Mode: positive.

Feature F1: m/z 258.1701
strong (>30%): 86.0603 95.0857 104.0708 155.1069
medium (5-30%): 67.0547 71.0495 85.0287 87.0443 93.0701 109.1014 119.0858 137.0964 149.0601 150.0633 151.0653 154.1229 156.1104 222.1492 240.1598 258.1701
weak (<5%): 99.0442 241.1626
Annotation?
C13H24NO4+; most likely C13H23NO4 as [M+H]+. No structure assigned. RT = 149 s.
Peaks: 67.0547 = C5H7+; 71.0495 = C4H7O+; 85.0287 = C4H5O2+; 86.0603 = C4H8NO+; 87.0443 = C4H7O2+; 93.0701 = C7H9+; 95.0857 = C7H11+; 99.0442 = C5H7O2+; 104.0708 = C4H10NO2+; 109.1014 = C8H13+; 119.0858 = C9H11+; 137.0964 = C9H13O+; 154.1229 = C9H16NO+; 155.1069 = C9H15O2+; 222.1492 = C13H20NO2+ loss of 2 H2O; 240.1598 = C13H22NO3+ loss of H2O; 258.1701 = C13H24NO4+ precursor

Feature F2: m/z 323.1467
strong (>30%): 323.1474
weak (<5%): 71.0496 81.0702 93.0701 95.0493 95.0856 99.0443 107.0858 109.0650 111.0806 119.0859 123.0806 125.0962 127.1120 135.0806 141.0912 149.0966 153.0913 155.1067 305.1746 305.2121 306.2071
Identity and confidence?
Composition C15H24NaO6+; not identified further. Another ion of the same compound would help confirm this. RT = 148 s.
Peaks: 71.0496 = C4H7O+; 81.0702 = C6H9+; 93.0701 = C7H9+; 95.0493 = C6H7O+; 95.0856 = C7H11+; 99.0443 = C5H7O2+; 107.0858 = C8H11+; 109.0650 = C7H9O+; 111.0806 = C7H11O+; 119.0859 = C9H11+; 123.0806 = C8H11O+; 125.0962 = C8H13O+; 127.1120 = C8H15O+; 135.0806 = C9H11O+; 141.0912 = C8H13O2+; 149.0966 = C10H13O+; 153.0913 = C9H13O2+; 155.1067 = C9H15O2+; 323.1474 = C15H24NaO6+ precursor

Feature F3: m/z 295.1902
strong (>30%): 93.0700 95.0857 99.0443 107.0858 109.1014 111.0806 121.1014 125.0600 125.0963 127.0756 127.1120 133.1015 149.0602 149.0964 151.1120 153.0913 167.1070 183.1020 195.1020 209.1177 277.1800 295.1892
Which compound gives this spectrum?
Composition C17H27O4+; not identified further. RT = 153 s.
Peaks: 93.0700 = C7H9+; 95.0857 = C7H11+; 99.0443 = C5H7O2+; 107.0858 = C8H11+; 109.1014 = C8H13+; 111.0806 = C7H11O+; 121.1014 = C9H13+; 125.0600 = C7H9O2+; 125.0963 = C8H13O+; 127.0756 = C7H11O2+; 127.1120 = C8H15O+; 133.1015 = C10H13+; 149.0602 = C9H9O2+; 149.0964 = C10H13O+; 151.1120 = C10H15O+; 153.0913 = C9H13O2+; 167.1070 = C10H15O2+; 183.1020 = C10H15O3+; 195.1020 = C11H15O3+; 209.1177 = C12H17O3+ loss of C5H10O; 277.1800 = C17H25O3+ loss of H2O; 295.1892 = C17H27O4+ precursor

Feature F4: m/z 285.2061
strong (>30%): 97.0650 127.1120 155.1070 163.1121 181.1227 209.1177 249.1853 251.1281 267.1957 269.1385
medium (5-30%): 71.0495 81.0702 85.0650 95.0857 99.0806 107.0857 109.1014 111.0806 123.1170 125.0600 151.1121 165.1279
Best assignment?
Composition C16H29O4+; not identified further. RT = 141 s.
Peaks: 71.0495 = C4H7O+; 81.0702 = C6H9+; 85.0650 = C5H9O+; 95.0857 = C7H11+; 97.0650 = C6H9O+; 99.0806 = C6H11O+; 107.0857 = C8H11+; 109.1014 = C8H13+; 111.0806 = C7H11O+; 123.1170 = C9H15+; 125.0600 = C7H9O2+; 127.1120 = C8H15O+; 151.1121 = C10H15O+; 155.1070 = C9H15O2+; 165.1279 = C11H17O+; 181.1227 = C11H17O2+; 249.1853 = C16H25O2+ loss of 2 H2O; 267.1957 = C16H27O3+ loss of H2O

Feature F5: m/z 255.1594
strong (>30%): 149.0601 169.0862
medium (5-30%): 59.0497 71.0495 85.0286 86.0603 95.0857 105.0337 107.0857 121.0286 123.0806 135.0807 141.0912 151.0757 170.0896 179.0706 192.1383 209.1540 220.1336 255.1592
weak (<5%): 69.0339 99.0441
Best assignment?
C14H23O4+; most likely C14H22O4 as [M+H]+. No structure assigned. RT = 151 s.
Peaks: 59.0497 = C3H7O+; 69.0339 = C4H5O+; 71.0495 = C4H7O+; 85.0286 = C4H5O2+; 95.0857 = C7H11+; 99.0441 = C5H7O2+; 105.0337 = C7H5O+; 107.0857 = C8H11+; 121.0286 = C7H5O2+; 123.0806 = C8H11O+; 135.0807 = C9H11O+; 141.0912 = C8H13O2+; 151.0757 = C9H11O2+; 169.0862 = C9H13O3+ loss of C5H10O; 209.1540 = C13H21O2+ loss of CH2O2; 255.1592 = C14H23O4+ precursor

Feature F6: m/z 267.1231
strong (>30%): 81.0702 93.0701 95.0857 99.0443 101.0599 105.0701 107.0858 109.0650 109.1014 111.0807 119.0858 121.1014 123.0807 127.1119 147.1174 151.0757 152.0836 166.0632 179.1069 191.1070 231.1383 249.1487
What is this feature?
Composition C14H19O5+; not identified further. RT = 151 s.
Peaks: 81.0702 = C6H9+; 93.0701 = C7H9+; 95.0857 = C7H11+; 99.0443 = C5H7O2+; 101.0599 = C5H9O2+; 105.0701 = C8H9+; 107.0858 = C8H11+; 109.0650 = C7H9O+; 109.1014 = C8H13+; 111.0807 = C7H11O+; 119.0858 = C9H11+; 121.1014 = C9H13+; 123.0807 = C8H11O+; 127.1119 = C8H15O+; 147.1174 = C11H15+; 151.0757 = C9H11O2+; 152.0836 = C9H12O2+•; 166.0632 = C9H10O3+•; 179.1069 = C11H15O2+ loss of C3H4O3; 191.1070 = C12H15O2+ loss of C2H4O3

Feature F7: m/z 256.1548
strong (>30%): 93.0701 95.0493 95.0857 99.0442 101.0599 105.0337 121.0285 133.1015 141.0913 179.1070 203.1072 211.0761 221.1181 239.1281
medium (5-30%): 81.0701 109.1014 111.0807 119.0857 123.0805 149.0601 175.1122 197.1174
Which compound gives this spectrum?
C13H22NO4+; most likely C13H18O4 as [M+NH4]+. No structure assigned. RT = 143 s.
Peaks: 81.0701 = C6H9+; 93.0701 = C7H9+; 95.0493 = C6H7O+; 95.0857 = C7H11+; 99.0442 = C5H7O2+; 101.0599 = C5H9O2+; 105.0337 = C7H5O+; 109.1014 = C8H13+; 111.0807 = C7H11O+; 119.0857 = C9H11+; 121.0285 = C7H5O2+; 123.0805 = C8H11O+; 133.1015 = C10H13+; 141.0913 = C8H13O2+; 175.1122 = C12H15O+ loss of CH7NO3; 179.1070 = C11H15O2+ loss of C2H7NO2; 197.1174 = C11H17O3+ loss of C2H5NO; 203.1072 = C13H15O2+ loss of 2 H2O + NH3; 221.1181 = C13H17O3+ loss of H2O + NH3; 239.1281 = C13H19O4+ loss of NH3

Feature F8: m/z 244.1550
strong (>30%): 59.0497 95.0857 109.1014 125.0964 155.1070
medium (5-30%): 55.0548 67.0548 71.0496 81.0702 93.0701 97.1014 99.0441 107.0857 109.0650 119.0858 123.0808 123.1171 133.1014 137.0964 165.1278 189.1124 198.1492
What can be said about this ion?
Composition C12H22NO4+; not identified further. RT = 153 s.
Peaks: 55.0548 = C4H7+; 59.0497 = C3H7O+; 67.0548 = C5H7+; 71.0496 = C4H7O+; 81.0702 = C6H9+; 93.0701 = C7H9+; 95.0857 = C7H11+; 97.1014 = C7H13+; 99.0441 = C5H7O2+; 107.0857 = C8H11+; 109.0650 = C7H9O+; 109.1014 = C8H13+; 119.0858 = C9H11+; 123.0808 = C8H11O+; 123.1171 = C9H15+; 125.0964 = C8H13O+; 133.1014 = C10H13+; 137.0964 = C9H13O+; 155.1070 = C9H15O2+ loss of C3H7NO2; 165.1278 = C11H17O+ loss of CH5NO3; 189.1124 = C9H17O4+ loss of C3H5N; 198.1492 = C11H20NO2+ loss of CH2O2

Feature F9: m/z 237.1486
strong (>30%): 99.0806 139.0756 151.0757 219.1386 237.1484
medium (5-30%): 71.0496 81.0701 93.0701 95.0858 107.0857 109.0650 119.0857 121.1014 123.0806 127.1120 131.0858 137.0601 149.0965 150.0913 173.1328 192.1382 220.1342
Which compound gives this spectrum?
Composition C14H21O3+; not identified further. RT = 152 s.
Peaks: 71.0496 = C4H7O+; 81.0701 = C6H9+; 93.0701 = C7H9+; 95.0858 = C7H11+; 99.0806 = C6H11O+; 107.0857 = C8H11+; 109.0650 = C7H9O+; 119.0857 = C9H11+; 121.1014 = C9H13+; 123.0806 = C8H11O+; 127.1120 = C8H15O+; 131.0858 = C10H11+; 137.0601 = C8H9O2+; 139.0756 = C8H11O2+ loss of C6H10O; 149.0965 = C10H13O+ loss of C4H8O2; 151.0757 = C9H11O2+ loss of C5H10O; 173.1328 = C13H17+ loss of CH2O2 + H2O; 219.1386 = C14H19O2+ loss of H2O; 237.1484 = C14H21O3+ precursor

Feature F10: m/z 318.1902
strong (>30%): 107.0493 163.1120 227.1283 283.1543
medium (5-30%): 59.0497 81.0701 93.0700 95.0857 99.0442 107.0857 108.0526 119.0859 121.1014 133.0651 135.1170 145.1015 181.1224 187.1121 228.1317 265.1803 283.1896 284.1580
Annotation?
C15H28NO6+; most likely C15H24O6 as [M+NH4]+. No structure assigned. RT = 149 s.
Peaks: 59.0497 = C3H7O+; 81.0701 = C6H9+; 93.0700 = C7H9+; 95.0857 = C7H11+; 99.0442 = C5H7O2+; 107.0493 = C7H7O+; 107.0857 = C8H11+; 119.0859 = C9H11+; 121.1014 = C9H13+; 133.0651 = C9H9O+; 135.1170 = C10H15+; 145.1015 = C11H13+; 163.1120 = C11H15O+; 181.1224 = C11H17O2+; 187.1121 = C13H15O+; 227.1283 = C12H19O4+ loss of C3H9NO2; 283.1543 = C15H23O5+ loss of H2O + NH3

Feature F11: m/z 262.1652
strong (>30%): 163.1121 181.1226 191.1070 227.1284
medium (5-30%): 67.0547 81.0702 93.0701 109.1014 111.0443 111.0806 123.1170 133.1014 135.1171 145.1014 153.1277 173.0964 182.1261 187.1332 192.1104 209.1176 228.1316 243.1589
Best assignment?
C12H24NO5+; most likely C12H20O5 as [M+NH4]+. No structure assigned. RT = 144 s.
Peaks: 67.0547 = C5H7+; 81.0702 = C6H9+; 93.0701 = C7H9+; 109.1014 = C8H13+; 111.0443 = C6H7O2+; 111.0806 = C7H11O+; 123.1170 = C9H15+; 133.1014 = C10H13+; 135.1171 = C10H15+; 145.1014 = C11H13+; 153.1277 = C10H17O+; 163.1121 = C11H15O+ loss of CH9NO4; 173.0964 = C12H13O+ loss of H11NO4; 181.1226 = C11H17O2+ loss of CH7NO3; 187.1332 = C10H19O3+ loss of C2H5NO2; 191.1070 = C12H15O2+ loss of H9NO3; 209.1176 = C12H17O3+ loss of 2 H2O + NH3; 227.1284 = C12H19O4+ loss of H2O + NH3
Possible structures for C12H20O5 [M+NH4]+ (probability): 4-Oxododecanedioic acid, O=C(O)CCCCCCCC(=O)CCC(=O)O: 0.30; 6-Oxododecanedioic acid, O=C(O)CCCCCC(=O)CCCCC(=O)O: 0.04; none of these: 0.66

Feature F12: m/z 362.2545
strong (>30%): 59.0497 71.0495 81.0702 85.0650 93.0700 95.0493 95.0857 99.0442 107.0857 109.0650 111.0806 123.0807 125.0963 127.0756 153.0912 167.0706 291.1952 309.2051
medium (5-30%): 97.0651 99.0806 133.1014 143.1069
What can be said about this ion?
C18H36NO6+; most likely C18H32O6 as [M+NH4]+. No structure assigned. RT = 147 s.
Peaks: 59.0497 = C3H7O+; 71.0495 = C4H7O+; 81.0702 = C6H9+; 85.0650 = C5H9O+; 93.0700 = C7H9+; 95.0493 = C6H7O+; 95.0857 = C7H11+; 97.0651 = C6H9O+; 99.0442 = C5H7O2+; 99.0806 = C6H11O+; 107.0857 = C8H11+; 109.0650 = C7H9O+; 111.0806 = C7H11O+; 123.0807 = C8H11O+; 125.0963 = C8H13O+; 127.0756 = C7H11O2+; 133.1014 = C10H13+; 143.1069 = C8H15O2+; 153.0912 = C9H13O2+; 167.0706 = C9H11O3+; 291.1952 = C18H27O3+ loss of H9NO3; 309.2051 = C18H29O4+ loss of 2 H2O + NH3
Possible structures for C18H32O6 [M+NH4]+ (probability): delta14-10-PhytoF, CCC(O)C=CC1OC(C(O)CCCCCCCC(=O)O)CC1O: 0.06; delta14-9-PhytoF, CCC(O)C=CC(O)C1CC(O)C(CCCCCCCC(=O)O)O1: 0.05; FA 18:2+4O, CCC(O)C1CC(O)C(C=CC(O)CCCCCCCC(=O)O)O1: 0.04; none of these: 0.85

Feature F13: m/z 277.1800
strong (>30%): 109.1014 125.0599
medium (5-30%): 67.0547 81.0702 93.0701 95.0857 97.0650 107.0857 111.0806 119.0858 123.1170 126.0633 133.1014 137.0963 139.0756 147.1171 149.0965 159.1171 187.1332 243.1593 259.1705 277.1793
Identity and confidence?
Composition C17H25O3+; not identified further. RT = 146 s.
Peaks: 67.0547 = C5H7+; 81.0702 = C6H9+; 93.0701 = C7H9+; 95.0857 = C7H11+; 97.0650 = C6H9O+; 107.0857 = C8H11+; 109.1014 = C8H13+; 111.0806 = C7H11O+; 119.0858 = C9H11+; 123.1170 = C9H15+; 125.0599 = C7H9O2+; 133.1014 = C10H13+; 137.0963 = C9H13O+; 139.0756 = C8H11O2+; 147.1171 = C11H15+; 149.0965 = C10H13O+; 159.1171 = C12H15+; 187.1332 = C10H19O3+ loss of C7H6; 259.1705 = C17H23O2+ loss of H2O; 277.1793 = C17H25O3+ precursor

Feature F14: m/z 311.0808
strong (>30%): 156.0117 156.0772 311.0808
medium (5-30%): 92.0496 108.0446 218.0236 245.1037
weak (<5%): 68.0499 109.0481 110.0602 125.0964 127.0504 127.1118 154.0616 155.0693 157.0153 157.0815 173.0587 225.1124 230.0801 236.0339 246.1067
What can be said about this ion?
Sulfadimethoxine, C12H14N4O4S, [M+H]+, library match (level 2). SMILES COc1cc(NS(=O)(=O)c2ccc(N)cc2)nc(OC)n1 The isomer Sulfadoxine (COc1ncnc(NS(=O)(=O)c2ccc(N)cc2)c1OC) fits about as well. Belongs to Benzenoids / Benzene and substituted derivatives. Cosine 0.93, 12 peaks. RT = 150 s.
Peaks: 92.0496 = C6H6N+; 108.0446 = C6H6NO+; 110.0602 = C6H8NO+; 127.0504 = C5H7N2O2+; 154.0616 = C6H8N3O2+; 156.0117 = C6H6NO2S+; 156.0772 = C6H10N3O2+; 218.0236 = C6H8N3O4S+ loss of C6H7N; 245.1037 = C12H13N4O2+ loss of H2O2S; 311.0808 = C12H15N4O4S+ precursor

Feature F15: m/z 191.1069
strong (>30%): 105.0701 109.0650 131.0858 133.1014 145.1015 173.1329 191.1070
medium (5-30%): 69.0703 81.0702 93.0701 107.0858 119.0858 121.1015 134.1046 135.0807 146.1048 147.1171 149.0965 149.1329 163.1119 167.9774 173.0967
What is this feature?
Composition C12H15O2+; not identified further. Possibly formed in the source. RT = 148 s.
Peaks: 69.0703 = C5H9+; 81.0702 = C6H9+; 93.0701 = C7H9+ loss of C5H6O2; 105.0701 = C8H9+ loss of C4H6O2; 107.0858 = C8H11+ loss of C4H4O2; 109.0650 = C7H9O+ loss of C5H6O; 119.0858 = C9H11+ loss of C3H4O2; 121.1015 = C9H13+ loss of C3H2O2; 131.0858 = C10H11+ loss of C2H4O2; 133.1014 = C10H13+ loss of C2H2O2; 135.0807 = C9H11O+ loss of C3H4O; 145.1015 = C11H13+ loss of CH2O2; 147.1171 = C11H15+ loss of CO2; 149.0965 = C10H13O+ loss of C2H2O; 163.1119 = C11H15O+ loss of CO; 173.0967 = C12H13O+ loss of H2O; 191.1070 = C12H15O2+ precursor

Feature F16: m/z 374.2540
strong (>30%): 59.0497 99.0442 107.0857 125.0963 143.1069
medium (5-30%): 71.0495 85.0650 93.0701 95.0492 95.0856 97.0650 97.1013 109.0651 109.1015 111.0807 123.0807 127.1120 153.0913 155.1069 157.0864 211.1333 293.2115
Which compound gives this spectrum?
C19H36NO6+; most likely C19H32O6 as [M+NH4]+. No structure assigned. RT = 151 s.
Peaks: 59.0497 = C3H7O+; 71.0495 = C4H7O+; 85.0650 = C5H9O+; 93.0701 = C7H9+; 95.0492 = C6H7O+; 95.0856 = C7H11+; 97.0650 = C6H9O+; 97.1013 = C7H13+; 99.0442 = C5H7O2+; 107.0857 = C8H11+; 109.0651 = C7H9O+; 109.1015 = C8H13+; 111.0807 = C7H11O+; 123.0807 = C8H11O+; 125.0963 = C8H13O+; 127.1120 = C8H15O+; 143.1069 = C8H15O2+; 153.0913 = C9H13O2+; 155.1069 = C9H15O2+; 157.0864 = C8H13O3+; 211.1333 = C12H19O3+; 293.2115 = C18H29O3+ loss of CH7NO3

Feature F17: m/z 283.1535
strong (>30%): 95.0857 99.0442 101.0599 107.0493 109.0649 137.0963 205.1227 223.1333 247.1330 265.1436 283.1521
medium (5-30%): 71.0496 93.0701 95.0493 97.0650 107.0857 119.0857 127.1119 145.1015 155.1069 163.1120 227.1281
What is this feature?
Not annotated. RT = 147 s

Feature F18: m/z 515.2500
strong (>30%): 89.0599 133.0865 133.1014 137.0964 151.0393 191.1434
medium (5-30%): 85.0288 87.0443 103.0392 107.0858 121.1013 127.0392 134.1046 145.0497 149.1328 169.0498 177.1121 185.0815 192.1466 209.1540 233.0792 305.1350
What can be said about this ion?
C25H39O11+; most likely C25H38O11 as [M+H]+. No structure assigned. Class: Saccharolipids. RT = 143 s.
Peaks: 85.0288 = C4H5O2+; 87.0443 = C4H7O2+; 89.0599 = C4H9O2+; 103.0392 = C4H7O3+; 107.0858 = C8H11+; 121.1013 = C9H13+; 127.0392 = C6H7O3+; 133.0865 = C6H13O3+; 133.1014 = C10H13+; 137.0964 = C9H13O+; 145.0497 = C6H9O4+; 149.1328 = C11H17+; 151.0393 = C8H7O3+; 169.0498 = C8H9O4+; 177.1121 = C8H17O4+; 185.0815 = C9H13O4+; 191.1434 = C13H19O+; 209.1540 = C13H21O2+
Possible structures for C25H38O11 [M+H]+ (probability): CC1=CC(=O)CC(C)(C)C1C=CC(C)OC1OC(CO)C(O)C(OC(=O)CC(C)(O)CC(=O)O)C1O (in silico): 0.08; CC1=CC(=O)CC(C)(C)C1C=CC(C)OC1OC(COC(=O)CC(C)(O)CC(=O)O)C(O)C(O)C1O (in silico): 0.07; none of these: 0.85

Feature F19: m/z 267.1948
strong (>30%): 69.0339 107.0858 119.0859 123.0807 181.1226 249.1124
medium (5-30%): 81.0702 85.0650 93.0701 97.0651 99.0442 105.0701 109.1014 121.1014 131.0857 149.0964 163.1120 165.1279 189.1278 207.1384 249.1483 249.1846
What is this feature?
Composition C16H27O3+; not identified further. RT = 142 s.
Peaks: 69.0339 = C4H5O+; 81.0702 = C6H9+; 85.0650 = C5H9O+; 93.0701 = C7H9+; 97.0651 = C6H9O+; 99.0442 = C5H7O2+; 105.0701 = C8H9+; 107.0858 = C8H11+; 109.1014 = C8H13+; 119.0859 = C9H11+; 121.1014 = C9H13+; 123.0807 = C8H11O+; 131.0857 = C10H11+; 149.0964 = C10H13O+; 163.1120 = C11H15O+; 165.1279 = C11H17O+; 181.1226 = C11H17O2+ loss of C5H10O; 189.1278 = C13H17O+ loss of C3H10O2; 207.1384 = C13H19O2+ loss of C3H8O; 249.1846 = C16H25O2+ loss of H2O

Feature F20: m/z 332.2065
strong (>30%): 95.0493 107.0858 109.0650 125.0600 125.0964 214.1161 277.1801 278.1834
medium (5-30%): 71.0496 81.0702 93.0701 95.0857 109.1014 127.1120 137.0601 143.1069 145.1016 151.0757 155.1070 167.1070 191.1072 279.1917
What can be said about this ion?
C16H30NO6+; most likely C16H26O6 as [M+NH4]+. No structure assigned. RT = 146 s.
Peaks: 71.0496 = C4H7O+; 81.0702 = C6H9+; 93.0701 = C7H9+; 95.0493 = C6H7O+; 95.0857 = C7H11+; 107.0858 = C8H11+; 109.0650 = C7H9O+; 109.1014 = C8H13+; 125.0600 = C7H9O2+; 125.0964 = C8H13O+; 127.1120 = C8H15O+; 137.0601 = C8H9O2+; 143.1069 = C8H15O2+; 145.1016 = C11H13+; 151.0757 = C9H11O2+; 155.1070 = C9H15O2+; 167.1070 = C10H15O2+

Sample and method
Source: Homo sapiens
Instrument: Q Exactive
Extract: ethanol-water (9:1)
Method: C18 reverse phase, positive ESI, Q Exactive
Time: day 6
Material: arm skin swab
Tags: SEED, untargeted metabolomics, fecal
